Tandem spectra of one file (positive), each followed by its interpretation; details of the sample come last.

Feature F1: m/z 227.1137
83.062 40 C4H7N2+ (*Cc1cnc[nH]1)
93.045 38 C5H5N2+
95.061 72 C5H7N2+
110.072 999 C5H8N3+ histidine immonium
111.074 44
122.071 111 C6H8N3+
146.072 18 C8H8N3+ (loss of CH7NO3)
152.081 24
156.077 273 C6H10N3O2+ (loss of C3H5NO)
157.080 18
164.082 74 C8H10N3O+ (loss of CH5NO2)
181.108 27 C8H13N4O+ (loss of CH2O2)
210.086 26
Assignment: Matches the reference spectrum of Carnosine. Formula C9H14N4O3, ion [M+H]+, structure O=C(O)C(Cc1cnc[nH]1)N=C(O)CCN. (Organic acids and derivatives > Peptidomimetics). It comes off at 0.2 min.

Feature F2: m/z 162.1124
58.069 41
60.083 93
84.082 9
85.029 462 C4H5O2+ (loss of C3H11NO)
86.032 17
101.061 25
102.092 858 C5H12NO+ (loss of C2H4O2)
103.039 653 C4H7O3+ (loss of C3H9N)
103.095 54
104.043 39
121.048 12
160.134 30
162.113 999 precursor
Assignment: The ion is C7H16NO3+. It comes off at 0.3 min.

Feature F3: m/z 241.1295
83.061 60 C4H7N2+ (*c1cncn1C)
95.060 141 C5H7N2+ (*Cc1cncn1C)
96.068 399
97.076 155 C5H9N2+ (*Cc1cncn1C)
107.063 44
109.077 999 C6H9N2+
110.072 140 C5H8N3+ histidine immonium
124.086 277 C6H10N3+
125.070 45
126.103 460 C6H12N3+
135.056 66 C7H7N2O+
137.048 94
150.101 91
153.066 515 C7H9N2O2+ (*C(Cc1cncn1C)C(=O)O)
168.111 74
170.092 416 C7H12N3O2+ (loss of C3H5NO)
180.113 65 C9H14N3O+ (loss of CH3NO2)
241.126 150
Assignment: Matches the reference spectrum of Anserine. Formula C10H16N4O3, ion [M+H]+, structure Cn1cncc1CC(N=C(O)CCN)C(=O)O. Class: Peptidomimetics. It comes off at 0.3 min.

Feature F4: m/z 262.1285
85.030 523
86.097 789 C5H12N+
87.100 70
98.097 82 C6H12N+
103.040 61 C4H7O3+
128.107 61 C7H14NO+
130.049 50
131.058 102
132.102 999 C6H14NO2+
133.105 88
140.106 60
144.103 146 C7H14NO2+
182.117 221 C10H16NO2+ (loss of CH4O4)
200.129 558 C10H18NO3+ (loss of CH2O3)
215.139 146
228.123 113
246.134 55
262.128 106 precursor
Assignment: acylcarnitine; CAR 4:1;O2; C11H19NO6; [M+H]+. It comes off at 0.3 min.

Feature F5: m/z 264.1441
85.030 231
86.097 36
87.032 111
98.097 44 C6H12N+
99.045 47 C5H7O2+
126.054 54
128.107 87 C7H14NO+
131.058 253
144.102 54 C7H14NO2+
145.049 34
182.118 305 C10H16NO2+ (loss of CH6O4)
190.070 31
200.128 999 C10H18NO3+ (loss of CH2O2 + H2O)
201.131 87
218.139 33
228.122 258
246.133 87
262.166 57
Assignment: Likely formula C11H21NO6 ([M+H]+, ion C11H22NO6+). Class: Carboxylic acids and derivatives. It comes off at 0.4 min.
Candidates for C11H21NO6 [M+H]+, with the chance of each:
  CC(C)CC(NCC(=O)C(O)C(O)CO)C(=O)O: 0.19
  CC(C)CC(NCC1(O)OCC(O)C1O)C(=O)O (in silico): 0.16
  not listed: 0.65

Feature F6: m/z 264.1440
85.029 400 C4H5O2+
87.032 128
99.045 77 C5H7O2+
120.081 271 C8H10N+
128.108 101 C7H14NO+
131.058 216
144.065 53
144.102 113 C7H14NO2+
145.047 81
146.998 61
158.080 65
182.117 306 C10H16NO2+ (loss of CH6O4)
200.127 999
201.132 94
211.014 56
228.122 209
246.134 113 C11H20NO5+ (loss of H2O)
262.164 143
Assignment: Lipid: CAR 4:0;O2 (C11H21NO6, [M+H]+). Only the carbons, unsaturation and extra oxygens of the chain are known. It comes off at 0.4 min.

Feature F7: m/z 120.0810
65.042 23
77.041 92
81.036 29
91.055 519 C7H7+ (loss of CH3N)
92.058 46
93.056 19
95.050 64
96.055 31
102.048 105 C8H6+•
103.055 999 C8H7+ (loss of NH3)
104.057 119
105.045 114
118.066 106
120.081 184 precursor
Assignment: The ion is C8H10N+. It comes off at 0.5 min.

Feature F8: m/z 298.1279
87.033 111
91.056 132
103.055 97 C8H7+
107.049 92 C7H7O+
120.081 492 C8H10N+
130.065 243 C9H8N+
131.056 228
132.080 305 C9H10N+
144.079 236
156.081 289 C11H10N+
162.091 123 C10H12NO+
174.091 67
198.090 105
216.102 229 C13H14NO2+ (loss of CH6O4)
234.112 999 C13H16NO3+ (loss of CH2O2 + H2O)
235.116 111
262.107 301
280.118 127 C14H18NO5+ (loss of H2O)
Assignment: Likely formula C14H19NO6 ([M+H]+, ion C14H20NO6+). Class: Carboxylic acids and derivatives. It comes off at 0.5 min.
Candidates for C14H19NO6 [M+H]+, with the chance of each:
  O=C(O)C(Cc1ccccc1)NCC1(O)OCC(O)C1O: 0.28
  O=CC(NC(Cc1ccccc1)C(=O)O)C(O)C(O)CO (in silico): 0.05
  O=C(O)C(Cc1ccccc1)N=CC(O)C(O)C(O)CO (in silico): 0.03
  not listed: 0.64

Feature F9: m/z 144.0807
89.040 58
90.047 51
91.055 207 C7H7+ (loss of C3H3N)
102.046 20
103.054 49 C8H7+ (loss of C2H3N)
115.054 566 C9H7+ (loss of CH3N)
116.059 132
117.060 324
118.061 72
126.047 16
127.054 68 C10H7+ (loss of NH3)
128.050 98 C9H6N+ (loss of CH4)
129.056 37
142.064 205
144.080 999 precursor
Assignment: The ion is C10H10N+. Class: Indoles and derivatives. It comes off at 1.2 min.

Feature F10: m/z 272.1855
83.086 96 C6H11+
84.090 43
85.029 999 C4H5O2+
129.089 53
144.102 126 C7H14NO2+
213.113 325 C11H17O4+ (loss of C3H9N)
272.184 248 precursor
Assignment: Fragments are those of a acylcarnitine. Mass fits CAR 7:1, C14H25NO4, as [M+H]+. The chain is known only by its carbons and double bonds. It comes off at 3.4 min.

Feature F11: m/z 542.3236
60.084 13
86.097 43 C5H12N+
104.107 210 C5H14NO+
105.108 12
124.999 79 C2H6O4P+
146.982 15
166.062 10
184.073 999 C5H15NO4P+
185.078 68
186.074 11
207.998 19
258.110 21
337.278 13
481.232 29
524.314 35
525.314 17
542.326 152 precursor
Assignment: Fragments are those of a lysophosphatidylcholine. Mass fits LPC 20:5, C28H48NO7P, as [M+H]+. Double-bond position and branching are not determined. It comes off at 6.5 min.

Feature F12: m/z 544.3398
86.097 49 C5H12N+
104.108 232 C5H14NO+
124.999 82
146.982 20
184.073 999 C5H15NO4P+
185.077 58
258.109 22
337.275 26
483.249 116
484.249 32
526.329 26
542.329 12
544.341 161 precursor
Assignment: [M+H]+ of LPC 20:4, C28H50NO7P (rule-based lipid annotation). It comes off at 6.8 min.

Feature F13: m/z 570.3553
86.097 26
124.998 49
146.982 87
167.977 33
184.073 999 C9H12O4+•
185.077 57
363.293 26
364.289 20
509.261 44
511.220 134
512.219 32
568.335 22
Assignment: The ion is C30H53NO7P+. Class: Glycerophospholipids. It comes off at 6.9 min.

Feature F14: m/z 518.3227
86.099 46
104.107 282 C5H14NO+
105.110 12
146.981 234 C2H5NaO4P+
184.074 174
313.273 199 C19H37O3+
314.279 40
415.220 22
459.248 999 C21H41NaO7P+ (loss of C3H9N)
460.253 254
461.254 50
518.323 161 precursor
Assignment: Tentative: LPC 16:0 (C24H50NO7P, [M+Na]+). Branching and the place of the chain on the backbone are not determined. (lysophosphatidylcholine). It comes off at 7.0 min.

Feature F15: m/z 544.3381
86.097 43 C5H12N+
95.086 41 C7H11+
104.109 37
121.103 46
124.999 48
135.118 38
146.981 999 C2H5NaO4P+
147.983 31
164.995 63
184.074 523
240.100 28
247.240 28
339.290 919 C21H39O3+
340.294 172
361.273 43
485.265 778 C23H43NaO7P+ (loss of C3H9N)
486.268 172
544.338 267 precursor
Assignment: Likely formula C26H52NO7P ([M+Na]+, ion C26H52NNaO7P+). Class: Glycerophospholipids. It comes off at 7.1 min.

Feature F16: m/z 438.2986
155.012 65
266.284 999 C18H36N+
267.290 291
268.291 55
284.295 244 C18H38NO+
364.259 72
420.288 63 C21H43NO5P+ (loss of H2O)
438.298 109 precursor
Assignment: C21H44NO6P, [M+H]+: LPE O-16:1 or an isomer (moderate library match). Double-bond position and branching are not determined. (ether lysophosphatidylethanolamine). It comes off at 7.1 min.

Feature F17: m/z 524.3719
86.098 33
104.108 159 C5H14NO+
125.000 95 C2H6O4P+
184.073 999 C5H15NO4P+
185.077 51
195.005 23
258.114 23
341.312 42
345.236 32
506.363 57 C26H53NO6P+ (loss of H2O)
524.372 197 precursor
Assignment: LPC 18:0, C26H54NO7P, [M+H]+; lysophosphatidylcholine by its class-specific fragments. The spectrum gives chain length, not branching or attachment site. It comes off at 7.7 min.

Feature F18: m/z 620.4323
184.073 802 C5H15NO4P+
185.075 56
204.974 59
287.949 60
329.958 57
331.952 81
373.962 65
393.971 148
413.974 165
415.969 163
455.987 193
475.993 205
477.989 396
540.006 999
541.011 131
558.014 349
559.014 71
620.439 368
Assignment: Level 3: PC 24:1 | C32H62NO8P | [M+H]+. Only the total of carbons and double bonds is known. It comes off at 8.1 min.

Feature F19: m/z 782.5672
86.098 27
124.998 30
146.982 152 C2H5NaO4P+
184.073 999
185.076 30
577.520 74
599.504 56
600.511 33
723.496 80 C39H73NaO8P+ (loss of C3H9N)
724.494 39
782.571 175 precursor
Assignment: The ion is C42H82NNaO8P+. Class: Glycerophospholipids. It comes off at 8.4 min.

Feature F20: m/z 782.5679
124.999 26
146.983 136 C2H5NaO4P+
184.074 999
185.076 37
577.518 55
578.524 40
599.503 82
600.504 35
723.493 89 C39H73NaO8P+ (loss of C3H9N)
724.491 53 C38H72NNaO8P+ (loss of C4H10)
782.569 163 precursor
Assignment: The ion is C42H82NNaO8P+. Class: Glycerophospholipids. It comes off at 8.5 min.

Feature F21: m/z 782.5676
124.998 26
146.983 188 C2H5NaO4P+
184.073 999
185.076 51
467.251 13
577.523 68
578.520 21
599.502 63
600.508 36
721.512 12
723.496 98 C39H73NaO8P+ (loss of C3H9N)
724.505 41
780.454 12
782.566 182 precursor
Assignment: The ion is C42H82NNaO8P+. Class: Glycerophospholipids. It comes off at 9.0 min.

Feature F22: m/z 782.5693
86.096 22
146.982 132 C2H5NaO4P+
184.073 999
185.075 52
577.516 51 C35H70NaO4+
578.518 35
599.503 74
600.493 25
600.514 34
721.509 16
723.492 126 C39H73NaO8P+ (loss of C3H9N)
724.498 55
782.570 194 precursor
Assignment: The ion is C42H82NNaO8P+. Class: Glycerophospholipids. It comes off at 9.1 min.

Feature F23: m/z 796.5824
124.999 52
146.982 343
184.074 999 C5H15NO4P+
185.077 139
591.542 97
592.534 124 C37H70NO4+
611.473 76
613.519 241 C40H69O4+
614.520 120
615.529 66
734.520 86
737.515 273 C42H74O8P+ (loss of C3H9N)
738.518 140 C42H75O8P+•
793.588 65
796.581 381 precursor
Assignment: Tentative composition C45H83NO8P+. It comes off at 9.6 min.

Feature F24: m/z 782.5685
125.002 42
146.983 188
184.073 999
185.074 21
310.925 20
577.517 90 C35H70NaO4+
578.519 31
599.505 88
600.510 41
721.523 22
723.498 85 C39H73NaO8P+ (loss of C3H9N)
724.496 40
780.570 35
782.566 150 precursor
Assignment: The ion is C42H82NNaO8P+. Class: Glycerophospholipids. It comes off at 9.6 min.

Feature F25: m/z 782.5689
124.998 26
146.982 168 C2H5NaO4P+
184.073 999
185.079 53
226.948 22
577.518 42 C35H70NaO4+
578.518 20
599.502 76 C37H68NaO4+
600.504 69
721.517 20
723.494 63 C39H73NaO8P+ (loss of C3H9N)
724.498 69
782.573 109 precursor
Assignment: The ion is C42H82NNaO8P+. Class: Glycerophospholipids. It comes off at 9.6 min.

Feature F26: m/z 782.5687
86.096 42
146.982 240 C2H5NaO4P+
164.010 43
184.073 999 C9H12O4+•
185.076 53
387.293 42
577.515 92
599.500 199 C37H68NaO4+
600.503 74
721.503 44
723.493 154 C39H73NaO8P+ (loss of C3H9N)
724.496 90
780.515 61
780.583 54
782.572 238 precursor
Assignment: The ion is C42H82NNaO8P+. Class: Glycerophospholipids. It comes off at 10.1 min.

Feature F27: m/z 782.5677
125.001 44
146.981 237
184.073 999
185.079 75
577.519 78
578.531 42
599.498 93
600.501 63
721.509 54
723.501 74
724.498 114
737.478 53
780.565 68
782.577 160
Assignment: The ion is C42H82NNaO8P+. Class: Glycerophospholipids. It comes off at 10.1 min.

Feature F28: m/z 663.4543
158.964 49
226.951 78
383.139 66
439.207 328 C26H32O4P+
440.206 58
495.266 999 C30H40O4P+
496.273 314 C30H41O4P+•
497.271 112
551.328 891 C34H48O4P+
552.331 325
553.335 63
607.391 542 C38H56O4P+ (loss of C4H8)
608.395 232
609.399 53
663.456 246 precursor
Assignment: [M+H]+, C42H63O4P, CC(C)(C)c1ccc(OP(=O)(Oc2ccc(C(C)(C)C)cc2C(C)(C)C)Oc2ccc(C(C)(C)C)cc2C(C)(C)C)c(C(C)(C)C)c1, Tris(2,4-di-tert-butylphenyl)phosphate [level 2]. Compound class: Organic acids and derivatives > Organic phosphoric acids and derivatives. It comes off at 11.7 min.

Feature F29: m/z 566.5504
158.964 28
226.949 29
252.268 84
264.269 999 C18H34N+
265.272 217
282.278 173
283.280 45
284.286 21
548.541 42 C36H70NO2+ (loss of H2O)
549.544 23
Assignment: Head-group and chain ions give ceramide: Cer 18:1;O2/18:0, C36H71NO3, [M+H]+. It comes off at 12.0 min.

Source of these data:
Source given for the study: food metagenome
Acquired on: maXis
Material: ground meat
Method: C18 RP-UHPLC, positive ESI, maXis Impact
Strain: organic, Sun Fed Ranch
Extract: ethanol-water (19:1)
Data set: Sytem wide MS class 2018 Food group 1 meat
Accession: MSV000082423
